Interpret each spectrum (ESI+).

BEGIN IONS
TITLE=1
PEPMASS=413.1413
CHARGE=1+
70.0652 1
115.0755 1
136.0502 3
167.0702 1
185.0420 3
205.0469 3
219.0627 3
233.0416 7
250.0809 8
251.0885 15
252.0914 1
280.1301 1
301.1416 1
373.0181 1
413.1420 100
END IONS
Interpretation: Likely formula C17H26O10 ([M+Na]+, ion C17H26NaO10+). Eluted at 28 s.
Assigned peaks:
  167.0702 = C9H11O3+
  185.0420 = C6H10NaO5+
  205.0469 = C9H10NaO4+
  219.0627 = C10H12NaO4+
  233.0416 = C10H10NaO5+
  250.0809 = C11H15NaO5+•
  251.0885 = C11H16NaO5+
  413.1420 = C17H26NaO10+ (precursor)
Ranked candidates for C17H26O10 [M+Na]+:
  COc1cc(CC(O)CO)cc(OC)c1OC1OC(CO)C(O)C(O)C1O: 30%
  none of these: 70%

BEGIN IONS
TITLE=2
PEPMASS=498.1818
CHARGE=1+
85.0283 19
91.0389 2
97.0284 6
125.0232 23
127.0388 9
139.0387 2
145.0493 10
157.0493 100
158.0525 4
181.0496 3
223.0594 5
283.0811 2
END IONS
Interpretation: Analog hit: Orcinol gentiobioside | Cc1cc(O)cc(OC2OC(COC3OC(CO)C(O)C(O)C3O)C(O)C(O)C2O)c1 | [M+NH4]+ | delta +31.9898 | +O2. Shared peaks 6, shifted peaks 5. That gives C19H28O14 ([M+NH4]+). Treat the relationship as a lead only. Eluted at 29 s.
Assigned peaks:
  85.0283 = C4H5O2+
  97.0284 = C5H5O2+
  127.0388 = C6H7O3+
  139.0387 = C7H7O3+
  145.0493 = C6H9O4+
  157.0493 = C7H9O4+
  181.0496 = C9H9O4+
  223.0594 = C11H11O5+

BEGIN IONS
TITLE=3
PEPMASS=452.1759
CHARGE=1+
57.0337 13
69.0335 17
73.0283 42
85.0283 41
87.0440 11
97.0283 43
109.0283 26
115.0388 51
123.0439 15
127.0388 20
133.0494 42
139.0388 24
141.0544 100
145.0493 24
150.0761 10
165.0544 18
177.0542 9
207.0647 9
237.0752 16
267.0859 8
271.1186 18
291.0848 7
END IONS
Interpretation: Likely formula C18H26O12 ([M+NH4]+, ion C18H30NO12+). Eluted at 31 s.
Assigned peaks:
  57.0337 = C3H5O+
  69.0335 = C4H5O+
  73.0283 = C3H5O2+
  85.0283 = C4H5O2+
  87.0440 = C4H7O2+
  97.0283 = C5H5O2+
  109.0283 = C6H5O2+
  115.0388 = C5H7O3+
  123.0439 = C7H7O2+
  127.0388 = C6H7O3+
  133.0494 = C5H9O4+
  139.0388 = C7H7O3+
  141.0544 = C7H9O3+
  145.0493 = C6H9O4+
  150.0761 = C5H12NO4+
  165.0544 = C9H9O3+
  177.0542 = C10H9O3+
  207.0647 = C11H11O4+
  237.0752 = C12H13O5+
Ranked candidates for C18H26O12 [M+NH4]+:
  COc1cc(OC2OC(COC3OCC(O)C(O)C3O)C(O)C(O)C2O)ccc1O: 30%
  Capparoside a, COc1cc(O)ccc1OC1OC(COC2OCC(O)C(O)C2O)C(O)C(O)C1O: 11%
  none of these: 59%

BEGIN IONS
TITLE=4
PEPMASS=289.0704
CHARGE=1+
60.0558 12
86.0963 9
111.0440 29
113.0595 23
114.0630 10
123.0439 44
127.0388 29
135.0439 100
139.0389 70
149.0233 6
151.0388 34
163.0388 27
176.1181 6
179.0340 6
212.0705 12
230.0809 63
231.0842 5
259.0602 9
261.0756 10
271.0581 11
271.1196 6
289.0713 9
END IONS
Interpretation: Likely formula C15H12O6 ([M+H]+, ion C15H13O6+). Eluted at 35 s.
Assigned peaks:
  111.0440 = C6H7O2+
  123.0439 = C7H7O2+
  127.0388 = C6H7O3+
  135.0439 = C8H7O2+
  139.0389 = C7H7O3+
  149.0233 = C8H5O3+
  151.0388 = C8H7O3+
  163.0388 = C9H7O3+
  179.0340 = C9H7O4+
  259.0602 = C14H11O5+ loss of CH2O
  261.0756 = C14H13O5+ loss of CO
  289.0713 = C15H13O6+ (precursor)
Ranked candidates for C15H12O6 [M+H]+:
  2-(2,6-dihydroxyphenyl)-5,7-dihydroxy-4H-chromen-3-one, O=C1Cc2c(O)cc(O)cc2OC1c1c(O)cccc1O: 7%
  Oc1ccc2c(c1)OC1c3c(O)cc(O)cc3OC2C1O: 6%
  O=C1C=CC(C2Oc3cc(O)cc(O)c3CC2O)=CC1=O: 4%
  none of these: 83%

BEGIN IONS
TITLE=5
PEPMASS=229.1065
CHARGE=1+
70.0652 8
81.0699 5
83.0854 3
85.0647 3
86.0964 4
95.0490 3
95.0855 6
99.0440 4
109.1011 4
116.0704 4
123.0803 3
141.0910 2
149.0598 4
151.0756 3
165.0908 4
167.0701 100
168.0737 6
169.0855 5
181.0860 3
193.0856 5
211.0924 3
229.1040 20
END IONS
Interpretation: Likely formula C11H16O5 ([M+H]+, ion C11H17O5+). Eluted at 39 s.
Assigned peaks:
  81.0699 = C6H9+
  95.0855 = C7H11+
  99.0440 = C5H7O2+
  167.0701 = C9H11O3+ loss of C2H6O2
  169.0855 = C9H13O3+ loss of C2H4O2
  193.0856 = C11H13O3+ loss of 2 H2O
  229.1040 = C11H17O5+ (precursor)

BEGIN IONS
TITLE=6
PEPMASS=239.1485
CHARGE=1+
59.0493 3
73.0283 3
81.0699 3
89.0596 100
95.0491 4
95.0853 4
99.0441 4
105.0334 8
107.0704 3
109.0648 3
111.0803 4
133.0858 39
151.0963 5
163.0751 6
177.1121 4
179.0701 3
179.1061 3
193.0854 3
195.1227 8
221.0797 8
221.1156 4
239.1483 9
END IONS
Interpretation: [M+H]+ of C10H22O6: pentaethylene glycol, OCCOCCOCCOCCOCCO. Eluted at 57 s.
Assigned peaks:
  89.0596 = C4H9O2+ (*CCOCCO)
  95.0491 = C6H7O+
  105.0334 = C7H5O+
  111.0803 = C7H11O+
  133.0858 = C6H13O3+ (*CCOCCOCCO)
  151.0963 = C6H15O4+ (*OCCOCCOCCO)
  177.1121 = C8H17O4+ (*CCOCCOCCOCCO)
  195.1227 = C8H19O5+ loss of C2H4O
  239.1483 = C10H23O6+ (precursor)
Ranked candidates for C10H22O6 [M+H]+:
  pentaethylene glycol, OCCOCCOCCOCCOCCO: 91%
  none of these: 9%

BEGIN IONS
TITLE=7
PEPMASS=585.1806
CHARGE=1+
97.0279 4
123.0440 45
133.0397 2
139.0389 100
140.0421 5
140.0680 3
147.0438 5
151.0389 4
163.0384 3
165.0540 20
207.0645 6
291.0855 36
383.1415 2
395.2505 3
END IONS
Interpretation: Ion formula C26H33O15+; adduct and structure open. Eluted at 74 s.
Assigned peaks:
  123.0440 = C7H7O2+
  139.0389 = C7H7O3+
  147.0438 = C9H7O2+
  165.0540 = C9H9O3+
  207.0645 = C11H11O4+
  291.0855 = C15H15O6+

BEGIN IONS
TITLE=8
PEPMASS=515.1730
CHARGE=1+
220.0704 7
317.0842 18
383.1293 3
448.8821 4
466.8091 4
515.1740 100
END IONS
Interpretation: Ion formula C21H32NaO13+; adduct and structure open. Eluted at 75 s.
Assigned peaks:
  220.0704 = C10H13NaO4+•
  317.0842 = C11H18NaO9+
  515.1740 = C21H32NaO13+ (precursor)
Ranked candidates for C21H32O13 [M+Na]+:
  COc1cc(C(O)CCO)ccc1OC1OC(CO)C(O)C(O)C1OC1OCC(O)(CO)C1O: 15%
  COc1cc(COC2OC(COC3OCC(O)(CO)C3O)C(O)C(O)C2O)cc(OC)c1OC: 6%
  none of these: 79%

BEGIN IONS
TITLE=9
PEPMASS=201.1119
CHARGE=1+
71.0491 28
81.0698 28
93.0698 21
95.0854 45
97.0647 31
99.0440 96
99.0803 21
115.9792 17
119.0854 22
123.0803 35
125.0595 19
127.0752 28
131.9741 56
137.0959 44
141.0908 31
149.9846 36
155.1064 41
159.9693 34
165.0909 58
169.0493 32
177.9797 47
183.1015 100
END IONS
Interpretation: Ion formula C10H17O4+; adduct and structure open. Eluted at 87 s.
Assigned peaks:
  71.0491 = C4H7O+
  81.0698 = C6H9+
  93.0698 = C7H9+
  95.0854 = C7H11+
  97.0647 = C6H9O+
  99.0440 = C5H7O2+
  99.0803 = C6H11O+
  119.0854 = C9H11+ loss of CH6O4
  123.0803 = C8H11O+ loss of C2H6O3
  125.0595 = C7H9O2+ loss of C3H8O2
  127.0752 = C7H11O2+ loss of C3H6O2
  137.0959 = C9H13O+ loss of CH2O2 + H2O
  141.0908 = C8H13O2+ loss of C2H4O2
  155.1064 = C9H15O2+ loss of CH2O2
  165.0909 = C10H13O2+ loss of 2 H2O
  183.1015 = C10H15O3+ loss of H2O

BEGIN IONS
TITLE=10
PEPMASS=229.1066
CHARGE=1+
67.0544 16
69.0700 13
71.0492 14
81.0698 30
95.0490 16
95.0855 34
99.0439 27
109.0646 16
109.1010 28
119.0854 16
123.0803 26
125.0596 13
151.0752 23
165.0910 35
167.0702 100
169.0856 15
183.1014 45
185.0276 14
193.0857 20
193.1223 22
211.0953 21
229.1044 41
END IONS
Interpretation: Likely formula C11H16O5 ([M+H]+, ion C11H17O5+). Eluted at 87 s.
Assigned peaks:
  67.0544 = C5H7+
  69.0700 = C5H9+
  71.0492 = C4H7O+
  81.0698 = C6H9+
  95.0490 = C6H7O+
  95.0855 = C7H11+
  99.0439 = C5H7O2+
  109.0646 = C7H9O+
  109.1010 = C8H13+
  119.0854 = C9H11+
  123.0803 = C8H11O+
  125.0596 = C7H9O2+
  151.0752 = C9H11O2+ loss of C2H6O3
  165.0910 = C10H13O2+ loss of CH2O2 + H2O
  167.0702 = C9H11O3+ loss of C2H6O2
  169.0856 = C9H13O3+ loss of C2H4O2
  183.1014 = C10H15O3+ loss of CH2O2
  193.0857 = C11H13O3+ loss of 2 H2O
  211.0953 = C11H15O4+ loss of H2O
  229.1044 = C11H17O5+ (precursor)

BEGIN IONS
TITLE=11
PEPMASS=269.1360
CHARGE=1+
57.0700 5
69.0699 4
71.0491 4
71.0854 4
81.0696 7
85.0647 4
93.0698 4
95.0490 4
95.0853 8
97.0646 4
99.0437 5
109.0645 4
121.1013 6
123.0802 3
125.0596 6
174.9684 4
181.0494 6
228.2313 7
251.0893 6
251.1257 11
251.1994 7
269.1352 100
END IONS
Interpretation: Ion formula C12H22NaO5+; adduct and structure open. Another ion of the same compound would help confirm this. Eluted at 89 s.
Assigned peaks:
  57.0700 = C4H9+
  69.0699 = C5H9+
  71.0491 = C4H7O+
  71.0854 = C5H11+
  81.0696 = C6H9+
  85.0647 = C5H9O+
  93.0698 = C7H9+
  95.0490 = C6H7O+
  95.0853 = C7H11+
  97.0646 = C6H9O+
  99.0437 = C5H7O2+
  109.0645 = C7H9O+
  123.0802 = C8H11O+
  125.0596 = C7H9O2+
  251.1257 = C12H20NaO4+ loss of H2O
  269.1352 = C12H22NaO5+ (precursor)

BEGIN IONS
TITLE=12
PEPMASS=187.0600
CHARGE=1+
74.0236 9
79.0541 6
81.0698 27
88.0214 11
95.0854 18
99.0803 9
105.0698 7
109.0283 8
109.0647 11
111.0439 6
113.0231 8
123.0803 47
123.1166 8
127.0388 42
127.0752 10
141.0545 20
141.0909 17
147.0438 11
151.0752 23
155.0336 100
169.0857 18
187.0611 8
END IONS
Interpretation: Likely formula C8H10O5 ([M+H]+, ion C8H11O5+). Eluted at 95 s.
Assigned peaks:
  79.0541 = C6H7+
  81.0698 = C6H9+
  99.0803 = C6H11O+ loss of C2O4
  109.0283 = C6H5O2+ loss of C2H6O3
  109.0647 = C7H9O+ loss of CH2O4
  111.0439 = C6H7O2+ loss of C2H4O3
  113.0231 = C5H5O3+ loss of C3H6O2
  127.0388 = C6H7O3+ loss of C2H4O2
  141.0545 = C7H9O3+ loss of CH2O2
  155.0336 = C7H7O4+ loss of CH4O
  187.0611 = C8H11O5+ (precursor)
Ranked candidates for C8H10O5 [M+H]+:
  methyl 2-(3-methoxy-5-oxo-2H-furan-2-yl)acetate, COC(=O)CC1OC(=O)C=C1OC: 18%
  none of these: 82%

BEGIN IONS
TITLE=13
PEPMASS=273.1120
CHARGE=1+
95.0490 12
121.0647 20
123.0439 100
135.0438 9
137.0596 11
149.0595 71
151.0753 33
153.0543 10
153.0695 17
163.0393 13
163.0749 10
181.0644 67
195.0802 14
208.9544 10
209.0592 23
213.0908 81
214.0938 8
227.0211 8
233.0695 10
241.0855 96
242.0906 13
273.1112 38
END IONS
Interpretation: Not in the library, but it fragments like Rhapontigenin (COc1ccc(C=Cc2cc(O)cc(O)c2)cc1O) offset by +14.0157 = +CH2. 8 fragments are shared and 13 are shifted. Ion C16H17O4+, neutral C16H16O4. The formula is firmer than the structure. Eluted at 101 s.
Assigned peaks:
  95.0490 = C6H7O+
  121.0647 = C8H9O+
  123.0439 = C7H7O2+
  135.0438 = C8H7O2+
  137.0596 = C8H9O2+
  149.0595 = C9H9O2+
  151.0753 = C9H11O2+
  153.0695 = C12H9+
  163.0393 = C9H7O3+
  163.0749 = C10H11O2+
  181.0644 = C13H9O+ loss of C3H8O3
  195.0802 = C14H11O+ loss of C2H6O3
  209.0592 = C14H9O2+ loss of C2H8O2
  213.0908 = C14H13O2+ loss of C2H4O2
  241.0855 = C15H13O3+ loss of CH4O
  273.1112 = C16H17O4+ (precursor)

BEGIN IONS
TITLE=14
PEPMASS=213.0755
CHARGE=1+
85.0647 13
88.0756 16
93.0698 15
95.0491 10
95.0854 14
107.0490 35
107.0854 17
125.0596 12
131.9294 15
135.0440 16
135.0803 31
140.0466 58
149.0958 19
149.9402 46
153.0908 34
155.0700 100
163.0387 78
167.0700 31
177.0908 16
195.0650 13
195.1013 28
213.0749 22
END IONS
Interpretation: Likely formula C10H12O5 ([M+H]+, ion C10H13O5+). Eluted at 107 s.
Assigned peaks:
  85.0647 = C5H9O+
  93.0698 = C7H9+
  95.0491 = C6H7O+
  95.0854 = C7H11+
  107.0490 = C7H7O+
  107.0854 = C8H11+
  125.0596 = C7H9O2+ loss of C3H4O3
  135.0440 = C8H7O2+ loss of C2H6O3
  135.0803 = C9H11O+ loss of CH2O4
  140.0466 = C7H8O3+•
  155.0700 = C8H11O3+ loss of C2H2O2
  163.0387 = C9H7O3+ loss of CH6O2
  167.0700 = C9H11O3+ loss of CH2O2
  195.0650 = C10H11O4+ loss of H2O
  213.0749 = C10H13O5+ (precursor)
Ranked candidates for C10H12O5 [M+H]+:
  Danielone, COc1cc(C(=O)CO)cc(OC)c1O: 52%
  2-hydroxy-1-(3-hydroxy-2,4-dimethoxyphenyl)ethanone, COc1ccc(C(=O)CO)c(OC)c1O: 3%
  none of these: 45%

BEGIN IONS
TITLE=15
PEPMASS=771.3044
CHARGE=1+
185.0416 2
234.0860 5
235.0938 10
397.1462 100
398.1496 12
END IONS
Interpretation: Ion formula C34H52NaO18+; adduct and structure open. Eluted at 136 s.
Assigned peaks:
  235.0938 = C11H16NaO4+
  397.1462 = C17H26NaO9+

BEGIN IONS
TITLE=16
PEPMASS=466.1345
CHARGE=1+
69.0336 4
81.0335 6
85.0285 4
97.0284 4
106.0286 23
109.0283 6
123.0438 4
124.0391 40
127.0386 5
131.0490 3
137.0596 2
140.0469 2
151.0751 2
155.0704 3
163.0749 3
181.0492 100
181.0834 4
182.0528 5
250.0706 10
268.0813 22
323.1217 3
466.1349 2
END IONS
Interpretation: Likely formula C21H23NO11 ([M+H]+, ion C21H24NO11+). Eluted at 153 s.
Assigned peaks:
  81.0335 = C5H5O+
  97.0284 = C5H5O2+
  106.0286 = C6H4NO+
  109.0283 = C6H5O2+
  123.0438 = C7H7O2+
  124.0391 = C6H6NO2+
  127.0386 = C6H7O3+
  181.0492 = C9H9O4+
  250.0706 = C12H12NO5+
  268.0813 = C12H14NO6+
  466.1349 = C21H24NO11+ (precursor)

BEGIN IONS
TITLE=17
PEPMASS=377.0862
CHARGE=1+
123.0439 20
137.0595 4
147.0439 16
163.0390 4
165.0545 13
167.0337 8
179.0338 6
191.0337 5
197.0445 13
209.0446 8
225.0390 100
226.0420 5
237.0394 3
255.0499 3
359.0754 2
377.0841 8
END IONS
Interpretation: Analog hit: 3`,4,4`,5,7-Pentahydroxyflavan | Oc1cc(O)c2c(c1)OC(c1ccc(O)c(O)c1)CC2O | [M+H]+ | delta +86.0004 | +C3H2O3. (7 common, 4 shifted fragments) Ion C18H17O9+, neutral C18H16O9. The formula is firmer than the structure. Eluted at 156 s.
Assigned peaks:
  123.0439 = C7H7O2+
  137.0595 = C8H9O2+
  147.0439 = C9H7O2+
  163.0390 = C9H7O3+
  165.0545 = C9H9O3+
  179.0338 = C9H7O4+
  197.0445 = C9H9O5+
  209.0446 = C10H9O5+
  225.0390 = C10H9O6+
  237.0394 = C11H9O6+
  377.0841 = C18H17O9+ (precursor)

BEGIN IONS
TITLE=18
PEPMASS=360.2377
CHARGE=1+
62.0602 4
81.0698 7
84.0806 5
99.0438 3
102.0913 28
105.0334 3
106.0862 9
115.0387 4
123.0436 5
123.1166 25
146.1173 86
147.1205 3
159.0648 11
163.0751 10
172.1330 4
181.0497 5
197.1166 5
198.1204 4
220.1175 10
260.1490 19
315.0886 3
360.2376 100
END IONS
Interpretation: Likely formula C18H33NO6 ([M+H]+, ion C18H34NO6+). Eluted at 158 s.
Assigned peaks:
  62.0602 = C2H8NO+
  81.0698 = C6H9+
  84.0806 = C5H10N+
  102.0913 = C5H12NO+
  106.0862 = C4H12NO2+
  115.0387 = C5H7O3+
  123.0436 = C7H7O2+
  123.1166 = C9H15+
  146.1173 = C7H16NO2+
  159.0648 = C7H11O4+
  163.0751 = C10H11O2+
  172.1330 = C9H18NO2+
  181.0497 = C9H9O4+
  197.1166 = C11H17O3+
  220.1175 = C9H18NO5+
  260.1490 = C12H22NO5+
  360.2376 = C18H34NO6+ (precursor)
Ranked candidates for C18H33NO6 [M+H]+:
  COC(=O)CCC(=O)OC1CC(C)(C)N(OCC(C)(C)O)C(C)(C)C1: 4%
  CC(C)(O)CON1C(C)(C)CC(OC(=O)CCCC(=O)O)CC1(C)C: 3%
  CC1(C)CC(O)CC(C)(C)N1CCOCCOC(=O)CCCC(=O)O (in silico): 3%
  none of these: 90%

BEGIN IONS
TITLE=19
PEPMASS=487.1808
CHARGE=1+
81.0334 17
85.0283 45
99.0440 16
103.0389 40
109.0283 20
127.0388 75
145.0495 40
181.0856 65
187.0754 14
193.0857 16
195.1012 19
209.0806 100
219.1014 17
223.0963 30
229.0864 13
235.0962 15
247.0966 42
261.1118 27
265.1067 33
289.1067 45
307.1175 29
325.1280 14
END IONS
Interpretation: Ion formula C22H31O12+; adduct and structure open. Eluted at 160 s.
Assigned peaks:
  81.0334 = C5H5O+
  85.0283 = C4H5O2+
  99.0440 = C5H7O2+
  103.0389 = C4H7O3+
  109.0283 = C6H5O2+
  127.0388 = C6H7O3+
  145.0495 = C6H9O4+
  181.0856 = C10H13O3+
  187.0754 = C12H11O2+
  193.0857 = C11H13O3+
  195.1012 = C11H15O3+
  209.0806 = C11H13O4+
  219.1014 = C13H15O3+
  223.0963 = C12H15O4+
  229.0864 = C14H13O3+
  235.0962 = C13H15O4+
  247.0966 = C14H15O4+
  261.1118 = C15H17O4+
  265.1067 = C14H17O5+
  289.1067 = C16H17O5+
  307.1175 = C16H19O6+
  325.1280 = C16H21O7+

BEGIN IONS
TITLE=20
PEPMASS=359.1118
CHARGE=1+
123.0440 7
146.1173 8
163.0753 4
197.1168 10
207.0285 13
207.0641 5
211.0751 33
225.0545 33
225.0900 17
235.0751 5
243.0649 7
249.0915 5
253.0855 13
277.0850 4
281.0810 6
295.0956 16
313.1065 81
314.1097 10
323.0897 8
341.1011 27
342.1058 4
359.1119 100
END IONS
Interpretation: Ion formula C19H19O7+; adduct and structure open. Eluted at 161 s.
Assigned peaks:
  123.0440 = C7H7O2+
  163.0753 = C10H11O2+
  207.0285 = C10H7O5+
  207.0641 = C11H11O4+
  211.0751 = C14H11O2+
  225.0545 = C14H9O3+
  225.0900 = C15H13O2+
  235.0751 = C16H11O2+
  243.0649 = C14H11O4+
  249.0915 = C17H13O2+
  253.0855 = C16H13O3+
  277.0850 = C18H13O3+ loss of CH6O4
  281.0810 = C17H13O4+ loss of C2H6O3
  295.0956 = C18H15O4+ loss of CH2O2 + H2O
  313.1065 = C18H17O5+ loss of CH2O2
  341.1011 = C19H17O6+ loss of H2O
  359.1119 = C19H19O7+ (precursor)

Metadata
Source given for the study: built environment
Mass spectrometer: Q Exactive
Study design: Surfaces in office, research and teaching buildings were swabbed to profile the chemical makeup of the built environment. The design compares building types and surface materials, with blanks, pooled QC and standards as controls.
Extract: 50% ethanol
Method: C18 positive ESI Q Exactive Plus
Study: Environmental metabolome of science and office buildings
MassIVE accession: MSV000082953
